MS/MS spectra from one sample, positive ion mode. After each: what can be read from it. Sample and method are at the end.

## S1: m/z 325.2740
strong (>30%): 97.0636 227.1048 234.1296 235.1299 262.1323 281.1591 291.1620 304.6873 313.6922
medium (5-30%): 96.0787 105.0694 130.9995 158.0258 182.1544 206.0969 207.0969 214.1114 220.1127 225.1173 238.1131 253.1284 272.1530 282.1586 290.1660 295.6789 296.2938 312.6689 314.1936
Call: No annotation. RT 10.1 min.

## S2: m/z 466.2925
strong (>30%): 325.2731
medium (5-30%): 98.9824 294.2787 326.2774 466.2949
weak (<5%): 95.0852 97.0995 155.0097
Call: Lipid: LPE 17:1 (C22H44NO7P, [M+H]+). RT 10.3 min.
Annotated peaks: 325.2731 C20H37O3+; 294.2787 C19H36NO+; 155.0097 C3H8O5P+; 98.9824 H4O4P+; 97.0995 C7H13+; 95.0852 C7H11+

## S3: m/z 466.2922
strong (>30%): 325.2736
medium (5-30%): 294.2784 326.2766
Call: lysophosphatidylethanolamine; LPE 17:1; C22H44NO7P; [M+H]+. RT 10.5 min.
Annotated peaks: 325.2736 C20H37O3+; 294.2784 C19H36NO+

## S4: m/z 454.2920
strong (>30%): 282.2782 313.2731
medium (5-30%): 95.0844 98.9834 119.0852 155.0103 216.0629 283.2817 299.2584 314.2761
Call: Fragments are those of a lysophosphatidylethanolamine. Mass fits LPE 16:0, C21H44NO7P, as [M+H]+. RT 10.7 min.
Annotated peaks: 313.2731 C19H37O3+; 299.2584 C18H35O3+; 282.2782 C18H36NO+; 119.0852 C9H11+; 98.9834 H4O4P+; 95.0844 C7H11+

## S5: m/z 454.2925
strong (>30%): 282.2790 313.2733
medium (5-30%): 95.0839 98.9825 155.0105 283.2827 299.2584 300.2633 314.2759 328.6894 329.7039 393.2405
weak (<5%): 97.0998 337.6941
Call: Lipid: LPE 16:0 (C21H44NO7P, [M+H]+). RT 10.7 min.
Annotated peaks: 393.2405 C19H38O6P+; 313.2733 C19H37O3+; 299.2584 C18H35O3+; 282.2790 C18H36NO+; 98.9825 H4O4P+; 97.0998 C7H13+; 95.0839 C7H11+

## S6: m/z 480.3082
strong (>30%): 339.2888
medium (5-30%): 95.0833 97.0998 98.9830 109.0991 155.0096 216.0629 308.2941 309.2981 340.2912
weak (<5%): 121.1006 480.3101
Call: Level 3: C23H46NO7P | [M+H]+ | LPE 18:1 or isomer. Class: lysophosphatidylethanolamine. RT 10.9 min.
Annotated peaks: 480.3101 C23H47NO7P+ precursor; 339.2888 C21H39O3+; 308.2941 C20H38NO+; 155.0096 C3H8O5P+; 121.1006 C9H13+; 109.0991 C8H13+; 98.9830 H4O4P+; 97.0998 C7H13+; 95.0833 C7H11+

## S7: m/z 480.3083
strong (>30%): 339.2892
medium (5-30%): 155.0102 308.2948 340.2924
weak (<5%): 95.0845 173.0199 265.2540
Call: LPE 18:1, C23H46NO7P, [M+H]+ (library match). Class: lysophosphatidylethanolamine. RT 10.9 min.
Annotated peaks: 339.2892 C21H39O3+; 308.2948 C20H38NO+; 173.0199 C3H10O6P+; 95.0845 C7H11+

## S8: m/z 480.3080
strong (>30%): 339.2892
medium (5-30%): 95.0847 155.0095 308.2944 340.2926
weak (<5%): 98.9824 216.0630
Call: Lipid: LPE 18:1 (C23H46NO7P, [M+H]+). RT 10.9 min.
Annotated peaks: 339.2892 C21H39O3+; 308.2944 C20H38NO+; 155.0095 C3H8O5P+; 98.9824 H4O4P+; 95.0847 C7H11+

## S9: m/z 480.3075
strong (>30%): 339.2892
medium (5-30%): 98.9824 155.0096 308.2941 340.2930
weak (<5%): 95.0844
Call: [M+H]+ of LPE 18:1, C23H46NO7P (rule-based lipid annotation). RT 10.9 min.
Annotated peaks: 339.2892 C21H39O3+; 308.2941 C20H38NO+; 155.0096 C3H8O5P+; 98.9824 H4O4P+; 95.0844 C7H11+

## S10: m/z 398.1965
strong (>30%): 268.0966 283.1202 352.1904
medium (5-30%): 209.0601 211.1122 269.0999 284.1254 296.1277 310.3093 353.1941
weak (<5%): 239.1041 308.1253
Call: Likely formula C23H27NO5 ([M+H]+, ion C23H28NO5+). Confidence 0.92. RT 10.9 min.
Annotated peaks: 352.1904 C22H26NO3+; 308.1253 C19H18NO3+; 296.1277 C18H18NO3+; 268.0966 C16H14NO3+; 239.1041 C16H15O2+; 211.1122 C15H15O+; 209.0601 C14H9O2+

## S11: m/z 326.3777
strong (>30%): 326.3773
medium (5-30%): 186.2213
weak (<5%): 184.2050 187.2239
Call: [M]+ of C22H48N: Didecyl-dimethylammonium, CCCCCCCCCC[N+](C)(C)CCCCCCCCCC, or an isomer much like it. Class: Organonitrogen compounds. Confidence 0.96. RT 11.0 min.
Candidates for C22H48N [M]+, with the chance of each: Didecyl-dimethylammonium, CCCCCCCCCC[N+](C)(C)CCCCCCCCCC, p=96%; other, p=4%
Annotated peaks: 326.3773 C22H48N+ precursor; 186.2213 C12H28N+; 184.2050 C12H26N+

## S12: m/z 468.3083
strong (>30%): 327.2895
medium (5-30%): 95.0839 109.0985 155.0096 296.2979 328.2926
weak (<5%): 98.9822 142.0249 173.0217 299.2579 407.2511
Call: Level 3: C22H46NO7P | [M+H]+ | LPE 17:0 or isomer. Belongs to lysophosphatidylethanolamine. RT 11.0 min.
Annotated peaks: 327.2895 C20H39O3+; 155.0096 C3H8O5P+; 109.0985 C8H13+; 95.0839 C7H11+

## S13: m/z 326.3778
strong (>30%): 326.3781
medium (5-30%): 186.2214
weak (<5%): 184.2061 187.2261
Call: [M]+ of C22H48N: Didecyl-dimethylammonium, CCCCCCCCCC[N+](C)(C)CCCCCCCCCC, or an isomer much like it. Class: Organonitrogen compounds. Confidence 0.96. RT 11.0 min.
Candidates for C22H48N [M]+, with the chance of each: Didecyl-dimethylammonium, CCCCCCCCCC[N+](C)(C)CCCCCCCCCC, p=96%; other, p=4%
Annotated peaks: 326.3781 C22H48N+ precursor; 186.2214 C12H28N+; 184.2061 C12H26N+

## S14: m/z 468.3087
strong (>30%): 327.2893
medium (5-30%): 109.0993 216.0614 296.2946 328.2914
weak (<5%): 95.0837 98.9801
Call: C22H46NO7P, [M+H]+: LPE 17:0 or an isomer (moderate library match). Branching and the place of the chain on the backbone are not determined. Belongs to lysophosphatidylethanolamine. RT 11.1 min.
Annotated peaks: 327.2893 C20H39O3+; 296.2946 C19H38NO+; 109.0993 C8H13+; 95.0837 C7H11+

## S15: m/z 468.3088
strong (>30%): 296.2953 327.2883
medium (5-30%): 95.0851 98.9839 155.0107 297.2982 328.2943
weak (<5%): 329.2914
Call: The ion is C22H47NO7P+. Class: Glycerophospholipids. Confidence 1.00. RT 11.1 min.
Annotated peaks: 327.2883 C20H39O3+; 296.2953 C19H38NO+; 98.9839 H4O4P+; 95.0851 C7H11+

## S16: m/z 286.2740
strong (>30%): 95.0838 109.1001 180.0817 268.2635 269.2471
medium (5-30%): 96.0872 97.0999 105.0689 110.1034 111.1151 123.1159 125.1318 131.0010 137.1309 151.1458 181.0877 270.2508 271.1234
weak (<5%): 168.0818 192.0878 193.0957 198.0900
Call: Ion formula probably C17H36NO2+. Confidence 0.65. RT 11.2 min.
Annotated peaks: 269.2471 C17H33O2+; 268.2635 C17H34NO+; 151.1458 C11H19+; 137.1309 C10H17+; 125.1318 C9H17+; 123.1159 C9H15+; 111.1151 C8H15+; 109.1001 C8H13+; 105.0689 C8H9+; 97.0999 C7H13+; 95.0838 C7H11+

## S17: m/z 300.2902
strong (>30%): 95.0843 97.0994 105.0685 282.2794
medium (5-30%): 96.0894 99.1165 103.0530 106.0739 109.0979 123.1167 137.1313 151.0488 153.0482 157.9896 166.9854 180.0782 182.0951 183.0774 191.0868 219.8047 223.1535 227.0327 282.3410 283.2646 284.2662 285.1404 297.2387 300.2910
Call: The ion is C18H38NO2+. Confidence 0.94. RT 12.0 min.
Annotated peaks: 300.2910 C18H38NO2+ precursor; 282.2794 C18H36NO+; 137.1313 C10H17+; 123.1167 C9H15+; 105.0685 C8H9+; 99.1165 C7H15+; 97.0994 C7H13+; 95.0843 C7H11+

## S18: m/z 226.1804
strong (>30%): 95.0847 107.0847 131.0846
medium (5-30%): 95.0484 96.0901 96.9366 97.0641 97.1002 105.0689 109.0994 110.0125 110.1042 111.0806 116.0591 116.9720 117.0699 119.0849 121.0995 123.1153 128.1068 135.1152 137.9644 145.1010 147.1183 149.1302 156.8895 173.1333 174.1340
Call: The ion is C13H24NO2+. Confidence 0.99. RT 13.2 min.
Annotated peaks: 149.1302 C11H17+; 145.1010 C11H13+; 135.1152 C10H15+; 131.0846 C10H11+; 128.1068 C7H14NO+; 123.1153 C9H15+; 121.0995 C9H13+; 119.0849 C9H11+; 117.0699 C9H9+; 111.0806 C7H11O+; 109.0994 C8H13+; 107.0847 C8H11+; 105.0689 C8H9+; 97.1002 C7H13+; 97.0641 C6H9O+; 95.0847 C7H11+; 95.0484 C6H7O+

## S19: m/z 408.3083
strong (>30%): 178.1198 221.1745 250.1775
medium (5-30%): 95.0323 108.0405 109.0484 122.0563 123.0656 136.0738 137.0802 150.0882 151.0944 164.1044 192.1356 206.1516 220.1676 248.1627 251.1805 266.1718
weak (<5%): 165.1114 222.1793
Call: Best formula C24H41NO4 as [M+H]+; not identified further. RT 13.3 min.
Annotated peaks: 266.1718 C15H24NO3+; 250.1775 C15H24NO2+; 248.1627 C15H22NO2+; 221.1745 C11H25O4+; 220.1676 C14H22NO+; 206.1516 C13H20NO+; 192.1356 C12H18NO+; 178.1198 C11H16NO+; 165.1114 C7H17O4+; 164.1044 C10H14NO+; 137.0802 C5H13O4+; 136.0738 C8H10NO+; 123.0656 C4H11O4+; 109.0484 C3H9O4+; 95.0323 C2H7O4+

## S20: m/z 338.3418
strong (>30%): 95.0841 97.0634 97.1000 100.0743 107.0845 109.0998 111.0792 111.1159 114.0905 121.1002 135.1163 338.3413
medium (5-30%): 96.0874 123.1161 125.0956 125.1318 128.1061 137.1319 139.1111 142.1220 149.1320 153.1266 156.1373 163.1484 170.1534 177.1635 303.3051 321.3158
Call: The ion is C22H44NO+. Class: Fatty Acyls. Confidence 1.00. RT 14.5 min.
Annotated peaks: 338.3413 C22H44NO+ precursor; 321.3158 C22H41O+; 303.3051 C22H39+; 177.1635 C13H21+; 170.1534 C10H20NO+; 163.1484 C12H19+; 156.1373 C9H18NO+; 153.1266 C10H17O+; 149.1320 C11H17+; 142.1220 C8H16NO+; 139.1111 C9H15O+; 137.1319 C10H17+; 135.1163 C10H15+; 128.1061 C7H14NO+; 125.1318 C9H17+; 125.0956 C8H13O+; 123.1161 C9H15+; 121.1002 C9H13+; 114.0905 C6H12NO+; 111.1159 C8H15+; 111.0792 C7H11O+; 109.0998 C8H13+; 107.0845 C8H11+; 100.0743 C5H10NO+; 97.1000 C7H13+; 97.0634 C6H9O+; 95.0841 C7H11+

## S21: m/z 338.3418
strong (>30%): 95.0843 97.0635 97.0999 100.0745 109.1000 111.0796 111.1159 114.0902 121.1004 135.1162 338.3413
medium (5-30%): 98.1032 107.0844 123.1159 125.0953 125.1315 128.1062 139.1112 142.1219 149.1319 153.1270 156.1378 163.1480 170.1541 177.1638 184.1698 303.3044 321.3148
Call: The ion is C22H44NO+. Class: Fatty Acyls. Confidence 1.00. RT 14.6 min.
Annotated peaks: 338.3413 C22H44NO+ precursor; 321.3148 C22H41O+; 303.3044 C22H39+; 184.1698 C11H22NO+; 177.1638 C13H21+; 170.1541 C10H20NO+; 163.1480 C12H19+; 156.1378 C9H18NO+; 153.1270 C10H17O+; 149.1319 C11H17+; 142.1219 C8H16NO+; 139.1112 C9H15O+; 135.1162 C10H15+; 128.1062 C7H14NO+; 125.1315 C9H17+; 125.0953 C8H13O+; 123.1159 C9H15+; 121.1004 C9H13+; 114.0902 C6H12NO+; 111.1159 C8H15+; 111.0796 C7H11O+; 109.1000 C8H13+; 107.0844 C8H11+; 100.0745 C5H10NO+; 97.0999 C7H13+; 97.0635 C6H9O+; 95.0843 C7H11+

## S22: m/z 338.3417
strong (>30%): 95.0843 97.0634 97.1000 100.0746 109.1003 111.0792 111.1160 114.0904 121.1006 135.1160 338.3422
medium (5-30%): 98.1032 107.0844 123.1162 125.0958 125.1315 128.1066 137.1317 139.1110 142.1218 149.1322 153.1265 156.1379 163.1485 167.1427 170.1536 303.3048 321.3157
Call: Tentative: FA 22:1 amide (C22H43NO, [M+H]+). The chain is known only by its carbons and double bonds. (fatty acid amide). RT 14.7 min.
Annotated peaks: 338.3422 C22H44NO+ precursor; 321.3157 C22H41O+; 303.3048 C22H39+; 170.1536 C10H20NO+; 167.1427 C11H19O+; 163.1485 C12H19+; 156.1379 C9H18NO+; 153.1265 C10H17O+; 149.1322 C11H17+; 142.1218 C8H16NO+; 139.1110 C9H15O+; 137.1317 C10H17+; 135.1160 C10H15+; 128.1066 C7H14NO+; 125.0958 C8H13O+; 123.1162 C9H15+; 121.1006 C9H13+; 114.0904 C6H12NO+; 111.1160 C8H15+; 109.1003 C8H13+; 107.0844 C8H11+; 100.0746 C5H10NO+; 97.1000 C7H13+; 95.0843 C7H11+

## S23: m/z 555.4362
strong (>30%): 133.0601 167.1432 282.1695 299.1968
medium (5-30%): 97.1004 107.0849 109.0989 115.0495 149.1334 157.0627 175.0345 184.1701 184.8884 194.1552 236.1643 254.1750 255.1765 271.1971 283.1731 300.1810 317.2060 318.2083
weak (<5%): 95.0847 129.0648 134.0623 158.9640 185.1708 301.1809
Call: Likely formula C31H58N2O6 ([M+H]+, ion C31H59N2O6+). Class: Carboxylic acids and derivatives. Confidence 0.96. RT 14.9 min.
Candidates for C31H58N2O6 [M+H]+, with the chance of each: CCCCCCCCCCCCCCCC(=O)OC(CCCCCCCC)CC(=O)NC(CC(N)=O)C(=O)O (in silico), p=15%; other, p=85%
Annotated peaks: 317.2060 C15H29N2O5+; 282.1695 C15H24NO4+; 271.1971 C14H27N2O3+; 254.1750 C14H24NO3+; 236.1643 C14H22NO2+; 184.1701 C11H22NO+; 175.0345 C5H7N2O5+; 167.1432 C11H19O+; 157.0627 C11H9O+; 133.0601 C4H9N2O3+; 129.0648 C5H9N2O2+; 115.0495 C4H7N2O2+; 109.0989 C8H13+; 107.0849 C8H11+; 97.1004 C7H13+; 95.0847 C7H11+

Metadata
Organism: Photorhabdus or Xenorhabdus
Mass spectrometer: impact
Preparation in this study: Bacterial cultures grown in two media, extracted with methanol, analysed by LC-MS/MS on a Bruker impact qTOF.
Method: Bruker impact qTOF LC-MS/MS
Material: bacterial culture extract
Extract: methanol
Data set: PhotoXeno Thai screen
Repository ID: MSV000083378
